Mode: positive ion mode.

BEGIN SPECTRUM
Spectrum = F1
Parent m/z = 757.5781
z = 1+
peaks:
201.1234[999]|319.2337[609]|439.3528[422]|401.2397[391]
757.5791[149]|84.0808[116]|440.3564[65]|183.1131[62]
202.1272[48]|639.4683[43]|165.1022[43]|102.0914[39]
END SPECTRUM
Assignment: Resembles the [M+H]+ spectrum of a known compound (CCCCCCCCCCCCCC(=O)N(O)CCCCCNC(=O)CCC(=O)N(O)CCCCCNC(=O)CCC(=O)N(O)CCCCCN, m/z 729.5484); the precursor differs by +C2H4. So [M+H]+ of C39H76N6O8. Most simply C2H4 more (chain two carbons longer, or two methyls), position undetermined. The link is tentative. Eluted at 10.4 min.
Annotated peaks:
- 757.5791: precursor
- 639.4683: C34H63N4O7+
- 439.3528: C25H47N2O4+
- 401.2397: C18H33N4O6+
- 201.1234: C9H17N2O3+
- 183.1131: C9H15N2O2+
- 165.1022: C9H13N2O+

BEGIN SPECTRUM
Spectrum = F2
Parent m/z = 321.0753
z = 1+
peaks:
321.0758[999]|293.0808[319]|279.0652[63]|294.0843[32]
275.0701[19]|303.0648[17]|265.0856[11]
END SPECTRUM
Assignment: Composition C19H13O5+; not identified further. Confidence 1.00. Eluted at 10.5 min.
Annotated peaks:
- 321.0758: precursor
- 303.0648: C19H11O4+
- 293.0808: C18H13O4+
- 279.0652: C17H11O4+
- 275.0701: C18H11O3+

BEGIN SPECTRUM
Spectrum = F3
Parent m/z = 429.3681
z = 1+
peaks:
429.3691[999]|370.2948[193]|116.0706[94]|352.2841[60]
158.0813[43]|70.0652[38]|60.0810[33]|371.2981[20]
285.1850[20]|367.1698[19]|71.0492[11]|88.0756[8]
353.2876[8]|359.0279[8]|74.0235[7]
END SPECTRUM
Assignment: Tentative composition C24H49N2O4+. Class: Carboxylic acids and derivatives. Confidence 0.70. Eluted at 10.2 min.
Annotated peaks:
- 429.3691: precursor
- 370.2948: C21H40NO4+
- 352.2841: C21H38NO3+
- 158.0813: C7H12NO3+
- 116.0706: C5H10NO2+
- 88.0756: C4H10NO+
- 71.0492: C4H7O+
- 70.0652: C4H8N+
- 60.0810: C3H10N+

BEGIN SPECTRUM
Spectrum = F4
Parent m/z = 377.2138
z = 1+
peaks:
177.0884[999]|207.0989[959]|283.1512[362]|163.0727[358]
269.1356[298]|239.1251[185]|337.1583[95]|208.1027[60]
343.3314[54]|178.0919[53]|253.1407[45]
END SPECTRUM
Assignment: [M+H]+ of C14H28N6O6; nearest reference COCN(CO)c1nc(N(COC)COC)nc(N(COC)COC)n1, or a close isomer. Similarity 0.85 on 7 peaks. Eluted at 10.3 min.
Annotated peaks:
- 283.1512: C11H19N6O3+
- 207.0989: C8H11N6O+
- 177.0884: C7H9N6+
- 163.0727: C6H7N6+

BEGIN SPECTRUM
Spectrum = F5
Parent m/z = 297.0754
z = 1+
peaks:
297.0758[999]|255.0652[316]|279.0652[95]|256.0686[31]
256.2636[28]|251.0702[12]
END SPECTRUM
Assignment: Composition C17H13O5+; not identified further. Confidence 1.00. Eluted at 10.5 min.
Annotated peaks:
- 297.0758: precursor
- 279.0652: C17H11O4+
- 255.0652: C15H11O4+

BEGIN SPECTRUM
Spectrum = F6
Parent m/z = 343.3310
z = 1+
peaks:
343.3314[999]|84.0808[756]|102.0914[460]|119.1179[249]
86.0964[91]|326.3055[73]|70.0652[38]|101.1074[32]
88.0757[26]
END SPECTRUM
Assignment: Likely formula C20H42N2O2 ([M+H]+, ion C20H43N2O2+). Confidence 0.86. Eluted at 10.6 min.
Annotated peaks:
- 343.3314: precursor
- 326.3055: C20H40NO2+
- 119.1179: C5H15N2O+
- 102.0914: C5H12NO+
- 101.1074: C5H13N2+
- 86.0964: C5H12N+
- 84.0808: C5H10N+
- 70.0652: C4H8N+

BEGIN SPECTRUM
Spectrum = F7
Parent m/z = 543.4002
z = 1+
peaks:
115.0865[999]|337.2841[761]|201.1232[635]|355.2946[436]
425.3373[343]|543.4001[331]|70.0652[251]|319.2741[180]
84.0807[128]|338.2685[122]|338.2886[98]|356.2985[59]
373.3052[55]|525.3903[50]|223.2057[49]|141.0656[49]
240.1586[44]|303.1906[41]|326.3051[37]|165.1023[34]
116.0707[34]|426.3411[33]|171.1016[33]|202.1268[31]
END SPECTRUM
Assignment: Level 4: C29H54N2O7 | [M+H]+. Eluted at 10.3 min.
Annotated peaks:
- 543.4001: precursor
- 525.3903: C29H53N2O6+
- 425.3373: C24H45N2O4+
- 373.3052: C20H41N2O4+
- 355.2946: C20H39N2O3+
- 338.2685: C20H36NO3+
- 337.2841: C20H37N2O2+
- 319.2741: C20H35N2O+
- 303.1906: C14H27N2O5+
- 240.1586: C13H22NO3+
- 223.2057: C15H27O+
- 201.1232: C9H17N2O3+
- 141.0656: C6H9N2O2+
- 115.0865: C5H11N2O+
- 84.0807: C5H10N+
- 70.0652: C4H8N+

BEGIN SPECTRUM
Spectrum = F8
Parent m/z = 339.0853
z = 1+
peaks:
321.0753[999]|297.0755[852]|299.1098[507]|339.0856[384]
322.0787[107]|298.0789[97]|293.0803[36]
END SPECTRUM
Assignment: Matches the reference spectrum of Rabelomycin. Formula C19H14O6, ion [M+H]+, structure CC1(O)CC(=O)c2c(cc(O)c3c2C(=O)c2cccc(O)c2C3=O)C1. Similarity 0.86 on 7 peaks. Eluted at 10.5 min.
Annotated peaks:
- 339.0856: precursor
- 321.0753: C19H13O5+
- 297.0755: C17H13O5+
- 293.0803: C18H13O4+

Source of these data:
Sample origin: Micromonospora chokoriensis
Mass spectrometer: Q Exactive
This injection: medium: A1 agar; method: Q Exactive; extract: Bligh and Dyer extraction, lower layer, methanol reconstituted
Project: Micromonospora DesFerrioxamines
